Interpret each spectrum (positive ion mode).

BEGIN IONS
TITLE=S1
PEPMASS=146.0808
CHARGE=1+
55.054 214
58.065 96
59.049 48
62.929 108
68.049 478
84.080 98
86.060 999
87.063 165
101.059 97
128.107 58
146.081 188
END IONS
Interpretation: Fragment formulas: 86.060 C4H8NO+, 84.080 C5H10N+, 68.049 C4H6N+, 55.054 C4H7+. C6H12NO3+; most likely C6H11NO3 as [M+H]+. No structure assigned. (p = 0.98). Retention 5.9 min. Collision energy 35.
Chance of each structure for C6H11NO3 [M+H]+: COC(=O)C1CC(O)CN1 0.43 | something else 0.57

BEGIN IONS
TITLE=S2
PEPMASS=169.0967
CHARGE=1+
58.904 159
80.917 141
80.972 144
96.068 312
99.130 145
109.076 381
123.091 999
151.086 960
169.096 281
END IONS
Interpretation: C8H13N2O2+; most likely C8H12N2O2 as [M+H]+. No structure assigned. (p = 0.97). Retention 5.9 min. Collision energy 35.
Chance of each structure for C8H12N2O2 [M+H]+: 4-(1-methylimidazol-4-yl)butanoic acid, Cn1cnc(CCCC(=O)O)c1 0.16 | 4-(1-methylimidazol-2-yl)butanoic acid, Cn1ccnc1CCCC(=O)O 0.09 | something else 0.75

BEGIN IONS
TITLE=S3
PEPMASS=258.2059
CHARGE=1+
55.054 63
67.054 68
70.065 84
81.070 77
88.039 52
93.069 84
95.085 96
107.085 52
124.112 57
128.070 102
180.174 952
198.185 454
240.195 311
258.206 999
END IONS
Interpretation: C14H28NO3+; most likely C14H27NO3 as [M+H]+. No structure assigned. (p = 0.97). Retention 5.9 min. Collision energy 35.

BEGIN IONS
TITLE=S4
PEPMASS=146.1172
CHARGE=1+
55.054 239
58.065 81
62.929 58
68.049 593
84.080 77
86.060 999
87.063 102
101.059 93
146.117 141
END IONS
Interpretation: Fragment formulas: 101.059 C5H9O2+, 86.060 C4H8NO+, 84.080 C5H10N+, 68.049 C4H6N+, 58.065 C3H8N+, 55.054 C4H7+. Ion formula C7H16NO2+; adduct and structure open. (p = 1.00). Retention 5.9 min. Collision energy 35.

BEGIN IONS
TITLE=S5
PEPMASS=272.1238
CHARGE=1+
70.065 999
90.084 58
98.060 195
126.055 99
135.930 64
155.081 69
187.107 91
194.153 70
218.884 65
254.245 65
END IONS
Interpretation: Fragments: 98.060 C5H8NO+, 70.065 C4H8N+. C11H18N3O5+; most likely C11H17N3O5 as [M+H]+. No structure assigned. Class: Carboxylic acids and derivatives. (p = 0.97). Retention 6.0 min. Collision energy 35.
Chance of each structure for C11H17N3O5 [M+H]+: CC(NC(=O)C1CCCN1C(=O)CNC=O)C(=O)O (in silico) 0.15 | CC(NC(=O)CNC(=O)C1CCCN1C=O)C(=O)O (in silico) 0.05 | something else 0.80

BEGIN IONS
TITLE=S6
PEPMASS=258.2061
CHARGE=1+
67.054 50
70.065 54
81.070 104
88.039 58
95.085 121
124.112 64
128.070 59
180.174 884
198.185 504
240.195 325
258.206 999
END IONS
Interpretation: C14H28NO3+; most likely C14H27NO3 as [M+H]+. No structure assigned. (p = 0.96). Retention 5.8 min. Collision energy 35.

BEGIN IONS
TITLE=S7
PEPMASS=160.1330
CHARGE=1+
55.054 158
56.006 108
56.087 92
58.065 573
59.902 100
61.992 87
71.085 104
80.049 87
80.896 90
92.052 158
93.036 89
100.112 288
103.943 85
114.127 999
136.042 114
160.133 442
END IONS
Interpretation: Fragment formulas: 114.127 C7H16N+, 100.112 C6H14N+, 80.049 C5H6N+, 71.085 C5H11+, 58.065 C3H8N+, 55.054 C4H7+. Ion formula C8H18NO2+; adduct and structure open. (p = 1.00). Retention 5.9 min. Collision energy 35.

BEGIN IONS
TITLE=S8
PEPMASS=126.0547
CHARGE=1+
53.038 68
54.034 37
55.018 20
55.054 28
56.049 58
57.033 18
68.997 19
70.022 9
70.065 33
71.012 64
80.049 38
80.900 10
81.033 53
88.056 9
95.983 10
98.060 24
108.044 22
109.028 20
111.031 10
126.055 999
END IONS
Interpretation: Fragments: 81.033 C5H5O+, 80.049 C5H6N+, 71.012 C3H3O2+, 56.049 C3H6N+, 54.034 C3H4N+, 53.038 C4H5+. C6H8NO2+; most likely C6H7NO2 as [M+H]+. No structure assigned. (p = 0.99). Retention 5.8 min. Collision energy 35.
Chance of each structure for C6H7NO2 [M+H]+: 2-methyl-4H-1,4-oxazepin-5-one, CC1=CNC(=O)C=CO1 0.06 | Cc1occc(=O)c1N (in silico) 0.04 | Cc1c(N)occc1=O (in silico) 0.03 | something else 0.87

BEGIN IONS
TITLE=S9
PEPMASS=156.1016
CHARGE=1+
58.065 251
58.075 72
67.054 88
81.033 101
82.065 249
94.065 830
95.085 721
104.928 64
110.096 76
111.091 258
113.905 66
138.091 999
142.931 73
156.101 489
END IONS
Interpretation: C8H14NO2+; most likely C8H13NO2 as [M+H]+. No structure assigned. (p = 0.88). Retention 6.0 min. Collision energy 35.
Chance of each structure for C8H13NO2 [M+H]+: 8-hydroxy-7-methyl-2,5,6,7-tetrahydro-1H-pyrrolizin-3-one, CC1CCN2C(=O)CCC12O 0.05 | 8-azabicyclo[3.2.1]octane-3-carboxylic acid, O=C(O)C1CC2CCC(C1)N2 0.03 | 8a-hydroxy-1,2,5,6,7,8-hexahydroindolizin-3-one, O=C1CCC2(O)CCCCN12 0.03 | something else 0.89

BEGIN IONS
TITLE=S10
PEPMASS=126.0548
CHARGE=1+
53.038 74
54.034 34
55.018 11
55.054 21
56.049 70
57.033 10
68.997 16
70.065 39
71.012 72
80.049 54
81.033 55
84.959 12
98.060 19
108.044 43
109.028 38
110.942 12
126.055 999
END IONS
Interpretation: Ion formula C6H8NO2+; adduct and structure open. May be an in-source fragment. (p = 1.00). Retention 5.9 min. Collision energy 35.

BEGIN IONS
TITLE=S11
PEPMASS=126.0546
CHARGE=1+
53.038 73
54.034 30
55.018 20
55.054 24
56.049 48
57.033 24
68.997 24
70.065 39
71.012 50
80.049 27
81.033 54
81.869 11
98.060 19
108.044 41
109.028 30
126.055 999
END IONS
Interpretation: Ion formula C6H8NO2+; adduct and structure open. May be an in-source fragment. (p = 1.00). Retention 5.9 min. Collision energy 35.

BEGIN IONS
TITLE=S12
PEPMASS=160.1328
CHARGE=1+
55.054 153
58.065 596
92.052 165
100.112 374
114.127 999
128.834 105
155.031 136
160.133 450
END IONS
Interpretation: Main product ions: 114.127 C7H16N+, 100.112 C6H14N+, 58.065 C3H8N+. Ion formula C8H18NO2+; adduct and structure open. (p = 1.00). Retention 5.8 min. Collision energy 35.

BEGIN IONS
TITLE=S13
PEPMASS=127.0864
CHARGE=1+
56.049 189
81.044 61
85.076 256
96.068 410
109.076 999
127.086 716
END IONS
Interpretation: Fragment formulas: 109.076 C6H9N2+, 85.076 C4H9N2+, 81.044 C4H5N2+, 56.049 C3H6N+. Ion formula C6H11N2O+; adduct and structure open. (p = 1.00). Retention 5.8 min. Collision energy 35.

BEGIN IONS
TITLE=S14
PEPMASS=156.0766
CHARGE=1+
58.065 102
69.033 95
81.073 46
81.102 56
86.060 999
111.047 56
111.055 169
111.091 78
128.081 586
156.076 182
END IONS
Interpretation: Main product ions: 128.081 C5H10N3O+, 111.055 C5H7N2O+, 86.060 C4H8NO+, 58.065 C3H8N+. Ion formula C6H10N3O2+; adduct and structure open. (p = 1.00). Retention 5.8 min. Collision energy 35.

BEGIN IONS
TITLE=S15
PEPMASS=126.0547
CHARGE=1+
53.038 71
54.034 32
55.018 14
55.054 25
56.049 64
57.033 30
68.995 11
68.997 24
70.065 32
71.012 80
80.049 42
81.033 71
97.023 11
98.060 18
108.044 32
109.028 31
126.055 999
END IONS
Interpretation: Fragments: 81.033 C5H5O+, 80.049 C5H6N+, 71.012 C3H3O2+, 70.065 C4H8N+, 56.049 C3H6N+, 53.038 C4H5+. Ion formula C6H8NO2+; adduct and structure open. May be an in-source fragment. (p = 1.00). Retention 5.8 min. Collision energy 35.

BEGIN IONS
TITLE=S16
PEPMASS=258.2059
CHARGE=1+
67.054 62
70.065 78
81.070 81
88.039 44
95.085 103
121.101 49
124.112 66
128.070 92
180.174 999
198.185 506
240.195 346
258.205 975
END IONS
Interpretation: C14H28NO3+; most likely C14H27NO3 as [M+H]+. No structure assigned. Class: Carboxylic acids and derivatives. (p = 0.96). Retention 5.9 min. Collision energy 35.

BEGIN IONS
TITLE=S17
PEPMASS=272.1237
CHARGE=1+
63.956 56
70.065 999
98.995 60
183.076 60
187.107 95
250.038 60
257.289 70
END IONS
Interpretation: Peaks explained: 187.107 C8H15N2O3+, 70.065 C4H8N+. C11H18N3O5+; most likely C11H17N3O5 as [M+H]+. No structure assigned. Class: Carboxylic acids and derivatives. (p = 0.96). Retention 5.9 min. Collision energy 35.
Chance of each structure for C11H17N3O5 [M+H]+: CC(NC(=O)C1CCCN1C(=O)CNC=O)C(=O)O (in silico) 0.15 | CC(NC(=O)CNC(=O)C1CCCN1C=O)C(=O)O (in silico) 0.05 | something else 0.80

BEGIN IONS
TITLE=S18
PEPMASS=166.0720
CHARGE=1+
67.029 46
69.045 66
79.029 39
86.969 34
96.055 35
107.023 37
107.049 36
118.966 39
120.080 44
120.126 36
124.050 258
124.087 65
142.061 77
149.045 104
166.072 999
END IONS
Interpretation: Neutral losses: H3N (ammonia) to 149.045. Formula C6H7N5O, ion [M+H]+. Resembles 7-MeG (Cn1cnc2[nH]c(=N)nc(O)c21) but not peak for peak; possibly an isomer. Retention 5.9 min. Collision energy 35.

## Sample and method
Sample origin: Homo sapiens
Mass spectrometer: Obitrap ID-X Tribrid
Study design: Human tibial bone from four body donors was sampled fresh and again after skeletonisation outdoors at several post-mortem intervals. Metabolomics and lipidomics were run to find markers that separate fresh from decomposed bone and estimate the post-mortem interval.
Sample: time: 872 days post-mortem; decomposition stage: Skeletonised; material: tibial bone; clinical group: deceased body donor; method: HILIC, positive ESI, metabolomics
Title: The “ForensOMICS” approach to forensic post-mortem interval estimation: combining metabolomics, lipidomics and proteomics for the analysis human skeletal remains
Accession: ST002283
